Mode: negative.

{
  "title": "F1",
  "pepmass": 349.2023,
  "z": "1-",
  "peaks": [[349.2021,36,"precursor"],[331.1916,44,"C20H27O4- (H2O lost)"],[302.1531,21,"C18H22O4-•"],[207.1027,70,"C12H15O3-"],[189.0922,28,"C12H13O2-"],[101.0609,100,"C5H9O2-"],[96.9602,12],[95.0503,37,"C6H7O-"],[72.9932,11,"C2HO3-"],[57.0344,15,"C3H5O-"]]
}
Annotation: Ion formula C20H29O5-; adduct and structure open. Collision energy 27.5.

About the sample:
Species named by the depositors: Leonurus japonicus
Mass spectrometer: Q Exactive
Data set: Reference metabolome of Leonurus japonicus, several tissues, redundant spectra removed
